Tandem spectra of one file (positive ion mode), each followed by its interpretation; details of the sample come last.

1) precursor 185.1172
107.0858 <26> C8H11+ loss of C2H6O3
109.0651 <15> C7H9O+ loss of C3H8O2
111.0443 <14> C6H7O2+ loss of C4H10O
121.1013 <24> C9H13+ loss of CH2O2 + H2O
125.0598 <12> C7H9O2+ loss of C3H8O
135.0441 <15>
139.1117 <15> C9H15O+ loss of CH2O2
149.0961 <27> C10H13O+ loss of 2 H2O
153.0546 <13>
167.1066 <100> C10H15O2+ loss of H2O
Annotation: Likely formula C10H16O3 ([M+H]+, ion C10H17O3+). Retention 4.6 min.

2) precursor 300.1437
106.0654 <6> C7H8N+ loss of C7H14O6
222.1122 <4> C12H16NO3+ loss of C2H6O3
237.1120 <6> C13H17O4+ loss of CH5NO2
240.1227 <7> C12H18NO4+ loss of C2H4O2
265.1074 <8> C14H17O5+ loss of H2O + NH3
268.0816 <6>
268.1179 <11> C13H18NO5+ loss of CH4O
282.1332 <8> C14H20NO5+ loss of H2O
283.1183 <9> C14H19O6+ loss of NH3
300.1442 <100> C14H22NO6+ precursor
Annotation: Composition C14H22NO6+; not identified further. Retention 4.6 min.

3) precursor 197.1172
93.0704 <5> C7H9+ loss of C4H8O3
107.0859 <18> C8H11+ loss of C3H6O3
133.1012 <15> C10H13+ loss of CH2O2 + H2O
135.1169 <36> C10H15+ loss of CH2O3
151.1117 <3> C10H15O+ loss of CH2O2
161.0961 <17> C11H13O+ loss of 2 H2O
179.1066 <72> C11H15O2+ loss of H2O
197.1172 <100> C11H17O3+ precursor
Annotation: Neutral formula C11H16O3 ([M+H]+); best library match Loliolide, SMILES CC1(C)CC(O)CC2(C)OC(=O)C=C12. (Benzofurans). Retention 4.7 min.

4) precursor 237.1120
135.0805 <15> C9H11O+ loss of C4H6O3
149.0961 <20> C10H13O+ loss of C3H4O3
163.0754 <20> C10H11O2+ loss of C3H6O2
177.0544 <19> C10H9O3+ loss of C3H8O
177.0909 <49> C11H13O2+ loss of C2H4O2
191.1065 <30> C12H15O2+ loss of CH2O2
205.0860 <27> C12H13O3+ loss of CH4O
217.8884 <22>
219.1015 <31> C13H15O3+ loss of H2O
237.1116 <100> C13H17O4+ precursor
Annotation: Composition C13H17O4+; not identified further. Retention 4.8 min.

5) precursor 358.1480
100.0761 <67>
277.1069 <47> C15H17O5+ loss of CH7NO3
288.1958 <44>
295.1165 <61>
323.1125 <100> C16H19O7+ loss of H2O + NH3
323.1480 <63>
326.1248 <60> C15H20NO7+ loss of CH4O
326.1590 <54>
341.1236 <93> C16H21O8+ loss of NH3
358.1465 <47> C16H24NO8+ precursor
Annotation: Composition C16H24NO8+; not identified further. Retention 4.8 min.

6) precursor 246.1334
109.0651 <66> C7H9O+ loss of C4H11NO4
123.0806 <12> C8H11O+ loss of C3H9NO4
169.0859 <100> C9H13O3+ loss of C2H7NO2
183.1016 <16> C10H15O3+ loss of CH5NO2
187.0962 <7> C9H15O4+ loss of C2H5NO
193.1223 <14>
211.1329 <7>
218.1554 <8>
229.1070 <27> C11H17O5+ loss of NH3
229.1433 <7>
Annotation: Likely formula C11H16O5 ([M+NH4]+, ion C11H20NO5+). Retention 5.0 min.

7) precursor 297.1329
191.1067 <52> C12H15O2+ loss of C3H6O4
205.0863 <51> C12H13O3+ loss of C3H8O3
219.1016 <60> C13H15O3+ loss of C2H6O3
233.1173 <51> C14H17O3+ loss of CH2O2 + H2O
237.1124 <53> C13H17O4+ loss of C2H4O2
251.1280 <49> C14H19O4+ loss of CH2O2
261.1121 <45> C15H17O4+ loss of 2 H2O
265.1197 <45>
279.1226 <83> C15H19O5+ loss of H2O
297.1325 <100> C15H21O6+ precursor
Annotation: Likely formula C15H20O6 ([M+H]+, ion C15H21O6+). Retention 4.7 min.

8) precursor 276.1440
107.0495 <6> C7H7O+ loss of C5H15NO5
153.0546 <7>
167.0702 <100> C9H11O3+ loss of C3H11NO3
227.0913 <32> C11H15O5+ loss of CH7NO
231.1127 <11>
234.0872 <7>
241.1069 <25> C12H17O5+ loss of H2O + NH3
248.1394 <5>
Annotation: Likely formula C12H18O6 ([M+NH4]+, ion C12H22NO6+). Retention 4.9 min.

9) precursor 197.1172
107.0859 <22> C8H11+ loss of C3H6O3
119.0857 <39> C9H11+ loss of C2H6O3
123.0806 <23> C8H11O+ loss of C3H6O2
133.1012 <20> C10H13+ loss of CH2O2 + H2O
135.1169 <25> C10H15+ loss of CH2O3
137.0597 <40> C8H9O2+ loss of C3H8O
137.0961 <44> C9H13O+ loss of C2H4O2
151.1117 <23> C10H15O+ loss of CH2O2
179.1066 <78> C11H15O2+ loss of H2O
197.1173 <100> C11H17O3+ precursor
Annotation: Composition C11H17O3+; not identified further. Retention 4.6 min.

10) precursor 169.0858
81.0704 <33> C6H9+ loss of C3H4O3
91.0547 <37> C7H7+ loss of C2H6O3
99.0809 <10> C6H11O+ loss of C3H2O2
109.0651 <100> C7H9O+ loss of C2H4O2
123.0806 <18> C8H11O+ loss of CH2O2
127.0754 <12> C7H11O2+ loss of C2H2O
137.0597 <36> C8H9O2+ loss of CH4O
141.0910 <26> C8H13O2+ loss of CO
151.0753 <23> C9H11O2+ loss of H2O
169.0858 <86> C9H13O3+ precursor
Annotation: Composition C9H13O3+; not identified further. Retention 4.9 min.

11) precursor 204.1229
81.0705 <5> C6H9+ loss of C3H9NO4
109.0651 <10> C7H9O+ loss of C2H9NO3
127.0754 <4> C7H11O2+ loss of C2H7NO2
137.0597 <5> C8H9O2+ loss of CH9NO2
138.0550 <4>
141.0910 <10> C8H13O2+ loss of CH5NO2
155.0702 <8> C8H11O3+ loss of CH7NO
169.0858 <100> C9H13O3+ loss of H2O + NH3
187.0964 <16> C9H15O4+ loss of NH3
Annotation: Composition C9H18NO4+; not identified further. Retention 4.8 min.

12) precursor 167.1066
79.0548 <16> C6H7+ loss of C4H8O2
84.9602 <34>
93.0703 <31> C7H9+ loss of C3H6O2
107.0858 <76> C8H11+ loss of C2H4O2
109.0651 <29> C7H9O+ loss of C3H6O
121.1013 <37> C9H13+ loss of CH2O2
125.0962 <15> C8H13O+ loss of C2H2O
131.0856 <22> C10H11+ loss of 2 H2O
149.0961 <90> C10H13O+ loss of H2O
167.1066 <100> C10H15O2+ precursor
Annotation: Composition C10H15O2+; not identified further. Retention 4.8 min.

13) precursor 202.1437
107.0859 <16> C8H11+ loss of C2H9NO3
121.1014 <9> C9H13+ loss of CH7NO3
125.0963 <8> C8H13O+ loss of C2H7NO2
131.0857 <7> C10H11+ loss of H9NO3
149.0962 <60> C10H13O+ loss of 2 H2O + NH3
167.1067 <100> C10H15O2+ loss of H2O + NH3
184.1333 <7> C10H18NO2+ loss of H2O
185.1173 <36> C10H17O3+ loss of NH3
Annotation: Likely formula C10H16O3 ([M+NH4]+, ion C10H20NO3+). Likely class: Lactones. Retention 4.7 min.
Candidates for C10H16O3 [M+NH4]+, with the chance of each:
- CC(=O)CCCCC1CCC(=O)O1 (in silico) (17%)
- CC(=O)CCC1CC(=O)OC1(C)C (3%)
- 6,6-dimethyl-5-(2-oxopropyl)oxan-2-one, CC(=O)CC1CCC(=O)OC1(C)C (3%)
- something else (77%)

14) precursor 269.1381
125.0598 <53> C7H9O2+ loss of C7H12O3
169.0859 <61> C9H13O3+ loss of C5H8O2
191.0703 <72> C11H11O3+ loss of C3H10O2
191.1065 <53> C12H15O2+ loss of C2H6O3
209.0809 <74> C11H13O4+ loss of C3H8O
209.1173 <73> C12H17O3+ loss of C2H4O2
223.0967 <66> C12H15O4+ loss of C2H6O
237.0759 <63>
251.1278 <100> C14H19O4+ loss of H2O
269.1381 <97> C14H21O5+ precursor
Annotation: Composition C14H21O5+; not identified further. Retention 5.0 min.

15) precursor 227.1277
91.0547 <31> C7H7+ loss of C5H12O4
99.0445 <24> C5H7O2+ loss of C7H12O2
109.0651 <43> C7H9O+ loss of C5H10O3
113.0600 <100> C6H9O2+ loss of C6H10O2
145.1012 <23> C11H13+ loss of CH6O4
149.0961 <19> C10H13O+ loss of C2H6O3
163.1117 <50> C11H15O+ loss of CH2O2 + H2O
191.1066 <82> C12H15O2+ loss of 2 H2O
209.1172 <79> C12H17O3+ loss of H2O
227.1275 <41> C12H19O4+ precursor
Annotation: Likely formula C12H18O4 ([M+H]+, ion C12H19O4+). Retention 4.7 min.

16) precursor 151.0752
93.0704 <15> C7H9+ loss of C2H2O2
95.0496 <19> C6H7O+ loss of C3H4O
95.0860 <19> C7H11+ loss of C2O2
105.0703 <25> C8H9+ loss of CH2O2
107.0859 <14> C8H11+ loss of CO2
109.0652 <26> C7H9O+ loss of C2H2O
123.0806 <55> C8H11O+ loss of CO
133.0649 <15> C9H9O+ loss of H2O
133.1013 <15>
151.0754 <100> C9H11O2+ precursor
Annotation: Composition C9H11O2+; not identified further. Retention 4.6 min.

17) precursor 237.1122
149.0962 <22> C10H13O+ loss of C3H4O3
163.0752 <22> C10H11O2+ loss of C3H6O2
177.0546 <35> C10H9O3+ loss of C3H8O
177.0910 <46> C11H13O2+ loss of C2H4O2
191.1068 <37> C12H15O2+ loss of CH2O2
205.0607 <34>
205.0858 <18> C12H13O3+ loss of CH4O
219.0659 <18>
219.1016 <40> C13H15O3+ loss of H2O
237.1116 <100> C13H17O4+ precursor
Annotation: Composition C13H17O4+; not identified further. Retention 4.7 min.

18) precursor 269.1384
101.0602 <8> C5H9O2+ loss of C9H12O3
123.0806 <18> C8H11O+ loss of C6H10O4
125.0599 <11> C7H9O2+ loss of C7H12O3
165.0910 <100> C10H13O2+ loss of C4H8O3
187.1118 <13> C13H15O+ loss of CH6O4
205.1223 <16> C13H17O2+ loss of CH2O2 + H2O
223.1328 <8> C13H19O3+ loss of CH2O2
233.1172 <9> C14H17O3+ loss of 2 H2O
251.1277 <22> C14H19O4+ loss of H2O
269.1380 <21> C14H21O5+ precursor
Annotation: Composition C14H21O5+; not identified further. Retention 4.7 min.

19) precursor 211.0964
111.0444 <18> C6H7O2+ loss of C5H8O2
119.0858 <12> C9H11+ loss of C2H4O4
147.0804 <30> C10H11O+ loss of CH2O2 + H2O
151.0753 <37> C9H11O2+ loss of C2H4O2
165.0910 <100> C10H13O2+ loss of CH2O2
169.0859 <19> C9H13O3+ loss of C2H2O
175.0754 <11> C11H11O2+ loss of 2 H2O
183.1016 <19> C10H15O3+ loss of CO
193.0859 <83> C11H13O3+ loss of H2O
211.0965 <44> C11H15O4+ precursor
Annotation: Composition C11H15O4+; not identified further. Retention 4.9 min.

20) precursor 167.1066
57.0342 <18> C3H5O+ loss of C7H10O
84.9602 <15>
93.0704 <23> C7H9+ loss of C3H6O2
95.0496 <14> C6H7O+ loss of C4H8O
105.0702 <21> C8H9+ loss of C2H6O2
107.0495 <13> C7H7O+ loss of C3H8O
107.0859 <71> C8H11+ loss of C2H4O2
121.1013 <37> C9H13+ loss of CH2O2
149.0961 <100> C10H13O+ loss of H2O
167.1066 <56> C10H15O2+ precursor
Annotation: Composition C10H15O2+; not identified further. May be an in-source fragment. Retention 5.0 min.

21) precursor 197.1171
107.0859 <16> C8H11+ loss of C3H6O3
113.0600 <10> C6H9O2+ loss of C5H8O
133.1012 <15> C10H13+ loss of CH2O2 + H2O
135.1168 <30> C10H15+ loss of CH2O3
137.0597 <8> C8H9O2+ loss of C3H8O
137.0961 <11> C9H13O+ loss of C2H4O2
151.1117 <7> C10H15O+ loss of CH2O2
161.0961 <15> C11H13O+ loss of 2 H2O
179.1065 <67> C11H15O2+ loss of H2O
197.1171 <100> C11H17O3+ precursor
Annotation: Loliolide, C11H16O3, [M+H]+, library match (level 2). SMILES CC1(C)CC(O)CC2(C)OC(=O)C=C12. Class: Organoheterocyclic compounds > Benzofurans. Retention 4.8 min.

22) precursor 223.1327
95.0496 <64> C6H7O+ loss of C7H12O2
109.0652 <100> C7H9O+ loss of C6H10O2
151.0754 <96> C9H11O2+ loss of C4H8O
163.0753 <50> C10H11O2+ loss of C3H8O
163.1117 <33> C11H15O+ loss of C2H4O2
165.0911 <100> C10H13O2+ loss of C3H6O
177.0911 <30> C11H13O2+ loss of C2H6O
205.1224 <34> C13H17O2+ loss of H2O
215.1272 <33>
223.1330 <76> C13H19O3+ precursor
Annotation: Composition C13H19O3+; not identified further. Retention 4.9 min.

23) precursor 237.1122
111.0443 <23> C6H7O2+ loss of C7H10O2
135.0804 <17> C9H11O+ loss of C4H6O3
163.0753 <37> C10H11O2+ loss of C3H6O2
177.0547 <25> C10H9O3+ loss of C3H8O
177.0910 <57> C11H13O2+ loss of C2H4O2
191.1068 <30> C12H15O2+ loss of CH2O2
205.0861 <30> C12H13O3+ loss of CH4O
217.1634 <19>
219.1017 <34> C13H15O3+ loss of H2O
237.1116 <100> C13H17O4+ precursor
Annotation: Composition C13H17O4+; not identified further. Retention 5.0 min.

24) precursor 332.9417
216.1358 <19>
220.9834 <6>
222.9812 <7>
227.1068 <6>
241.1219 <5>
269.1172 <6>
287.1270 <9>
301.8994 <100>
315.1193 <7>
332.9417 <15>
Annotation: Not annotated. Retention 4.6 min.

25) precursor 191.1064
105.0702 <6> C8H9+ loss of C4H6O2
105.9633 <8>
119.0857 <5> C9H11+ loss of C3H4O2
131.0855 <11> C10H11+ loss of C2H4O2
145.1011 <18> C11H13+ loss of CH2O2
149.0960 <7> C10H13O+ loss of C2H2O
163.0753 <5> C10H11O2+ loss of C2H4
163.1116 <10> C11H15O+ loss of CO
173.0960 <8> C12H13O+ loss of H2O
191.1065 <100> C12H15O2+ precursor
Annotation: Composition C12H15O2+; not identified further. Retention 4.8 min.

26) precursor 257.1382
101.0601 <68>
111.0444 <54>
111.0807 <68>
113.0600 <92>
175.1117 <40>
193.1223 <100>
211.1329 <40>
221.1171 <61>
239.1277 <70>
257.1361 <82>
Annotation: Unknown. Retention 4.8 min.

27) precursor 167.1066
79.0548 <13> C6H7+ loss of C4H8O2
93.0704 <16> C7H9+ loss of C3H6O2
105.0703 <12> C8H9+ loss of C2H6O2
107.0859 <62> C8H11+ loss of C2H4O2
109.0651 <18> C7H9O+ loss of C3H6O
121.1014 <27> C9H13+ loss of CH2O2
125.0962 <14> C8H13O+ loss of C2H2O
131.0856 <25> C10H11+ loss of 2 H2O
149.0961 <100> C10H13O+ loss of H2O
167.1067 <48> C10H15O2+ precursor
Annotation: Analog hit: Anatoxin A | CC(=O)C1=CCCC2CCC1N2 | [M+H]+ | delta +0.9840 | +O -HN. Likely C10H14O2, observed as [M+H]+. Most simply NH replaced by O (such as amide to acid), position undetermined. Treat the relationship as a lead only. Retention 4.7 min.

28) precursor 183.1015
95.0860 <25> C7H11+ loss of C3H4O3
109.0651 <26> C7H9O+ loss of C3H6O2
113.9639 <13>
119.0857 <23> C9H11+ loss of CH2O2 + H2O
123.0806 <100> C8H11O+ loss of C2H4O2
137.0961 <41> C9H13O+ loss of CH2O2
151.0389 <17>
151.0753 <30> C9H11O2+ loss of CH4O
165.0910 <36> C10H13O2+ loss of H2O
183.1015 <60> C10H15O3+ precursor
Annotation: Composition C10H15O3+; not identified further. Retention 4.8 min.

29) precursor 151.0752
81.0705 <6> C6H9+ loss of C3H2O2
91.0547 <5> C7H7+ loss of C2H4O2
95.0860 <16> C7H11+ loss of C2O2
105.0702 <25> C8H9+ loss of CH2O2
107.0859 <6> C8H11+ loss of CO2
109.0651 <8> C7H9O+ loss of C2H2O
123.0443 <7> C7H7O2+ loss of C2H4
123.0806 <100> C8H11O+ loss of CO
133.0648 <7> C9H9O+ loss of H2O
151.0753 <38> C9H11O2+ precursor
Annotation: Composition C9H11O2+; not identified further. Retention 5.0 min.

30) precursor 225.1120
85.0289 <100> C4H5O2+ loss of C8H12O2
123.1170 <56> C9H15+ loss of C3H2O4
125.0599 <36> C7H9O2+ loss of C5H8O2
151.0754 <33> C9H11O2+ loss of C3H6O2
165.0910 <62> C10H13O2+ loss of C2H4O2
179.1065 <39> C11H15O2+ loss of CH2O2
193.0862 <32> C11H13O3+ loss of CH4O
207.1017 <43> C12H15O3+ loss of H2O
207.1380 <38>
225.1116 <78> C12H17O4+ precursor
Annotation: Composition C12H17O4+; not identified further. Retention 4.6 min.

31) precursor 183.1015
95.0860 <5> C7H11+ loss of C3H4O3
109.0651 <100> C7H9O+ loss of C3H6O2
123.0806 <32> C8H11O+ loss of C2H4O2
151.0753 <14> C9H11O2+ loss of CH4O
183.1016 <7> C10H15O3+ precursor
Annotation: Composition C10H15O3+; not identified further. Retention 4.9 min.

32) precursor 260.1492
69.0705 <26> C5H9+ loss of C7H13NO5
100.0397 <26> C4H6NO2+ loss of C8H16O3
114.0916 <66> C6H12NO+ loss of C6H10O4
115.0392 <34> C5H7O3+ loss of C7H15NO2
129.0911 <45> C7H13O2+ loss of C5H9NO3
183.1015 <24> C10H15O3+ loss of C2H7NO2
196.0965 <16> C10H14NO3+ loss of C2H8O2
211.0963 <22> C11H15O4+ loss of CH7NO
228.1229 <100> C11H18NO4+ loss of CH4O
260.1488 <30> C12H22NO5+ precursor
Annotation: Likely formula C12H21NO5 ([M+H]+, ion C12H22NO5+). Likely class: Fatty Acyls. Retention 4.8 min.

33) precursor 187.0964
81.0704 <47> C6H9+ loss of C3H6O4
85.0653 <14> C5H9O+ loss of C4H6O3
91.0547 <29> C7H7+ loss of C2H8O4
99.0808 <17> C6H11O+ loss of C3H4O3
109.0651 <74> C7H9O+ loss of C2H6O3
127.0754 <23> C7H11O2+ loss of C2H4O2
137.0597 <42> C8H9O2+ loss of CH6O2
141.0909 <34> C8H13O2+ loss of CH2O2
155.0702 <19> C8H11O3+ loss of CH4O
169.0858 <100> C9H13O3+ loss of H2O
Annotation: Composition C9H15O4+; not identified further. Retention 4.8 min.

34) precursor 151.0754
81.0705 <13> C6H9+ loss of C3H2O2
95.0496 <12> C6H7O+ loss of C3H4O
95.0860 <20> C7H11+ loss of C2O2
105.0703 <23> C8H9+ loss of CH2O2
107.0859 <12> C8H11+ loss of CO2
109.0651 <22> C7H9O+ loss of C2H2O
123.0806 <50> C8H11O+ loss of CO
128.0193 <12>
133.0649 <12> C9H9O+ loss of H2O
151.0754 <100> C9H11O2+ precursor
Annotation: Composition C9H11O2+; not identified further. Retention 4.7 min.

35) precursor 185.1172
79.0548 <9> C6H7+ loss of C4H10O3
93.0703 <11> C7H9+ loss of C3H8O3
107.0859 <41> C8H11+ loss of C2H6O3
109.0651 <9> C7H9O+ loss of C3H8O2
121.1013 <25> C9H13+ loss of CH2O2 + H2O
125.0962 <26> C8H13O+ loss of C2H4O2
131.0856 <15> C10H11+ loss of 3 H2O
149.0961 <100> C10H13O+ loss of 2 H2O
167.1066 <60> C10H15O2+ loss of H2O
185.1159 <9> C10H17O3+ precursor
Annotation: Composition C10H17O3+; not identified further. Retention 4.7 min.

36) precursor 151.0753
55.0186 <12> C3H3O+ loss of C6H8O
79.0548 <14> C6H7+ loss of C3H4O2
81.0341 <26> C5H5O+ loss of C4H6O
91.0547 <13> C7H7+ loss of C2H4O2
95.0860 <20> C7H11+ loss of C2O2
105.0702 <29> C8H9+ loss of CH2O2
109.0651 <33> C7H9O+ loss of C2H2O
123.0806 <42> C8H11O+ loss of CO
133.0648 <19> C9H9O+ loss of H2O
151.0753 <100> C9H11O2+ precursor
Annotation: Composition C9H11O2+; not identified further. Retention 4.9 min.

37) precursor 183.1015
95.0860 <30> C7H11+ loss of C3H4O3
109.0651 <23> C7H9O+ loss of C3H6O2
113.9639 <34>
119.0857 <31> C9H11+ loss of CH2O2 + H2O
123.0806 <77> C8H11O+ loss of C2H4O2
131.9743 <20>
137.0961 <93> C9H13O+ loss of CH2O2
151.0753 <33> C9H11O2+ loss of CH4O
165.0910 <100> C10H13O2+ loss of H2O
183.1015 <97> C10H15O3+ precursor
Annotation: Composition C10H15O3+; not identified further. Retention 4.6 min.

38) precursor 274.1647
101.0601 <25> C5H9O2+ loss of C8H15NO3
111.0443 <21> C6H7O2+ loss of C7H17NO3
111.0807 <33> C7H11O+ loss of C6H13NO4
113.0599 <37> C6H9O2+ loss of C7H15NO3
193.1223 <56> C12H17O2+ loss of CH7NO3
211.1327 <35> C12H19O3+ loss of CH5NO2
221.1171 <40> C13H17O3+ loss of 2 H2O + NH3
239.1275 <100> C13H19O4+ loss of H2O + NH3
257.1382 <44> C13H21O5+ loss of NH3
274.1646 <18> C13H24NO5+ precursor
Annotation: Composition C13H24NO5+; not identified further. Retention 4.8 min.

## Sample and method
Source given for the study: environmental samples
Preparation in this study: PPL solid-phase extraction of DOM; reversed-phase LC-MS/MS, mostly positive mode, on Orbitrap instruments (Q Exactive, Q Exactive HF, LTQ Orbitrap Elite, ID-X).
Sample: extract: PPL solid-phase extraction; material: algae extract 5% in marine DOM; method: laboratory 8
Dataset: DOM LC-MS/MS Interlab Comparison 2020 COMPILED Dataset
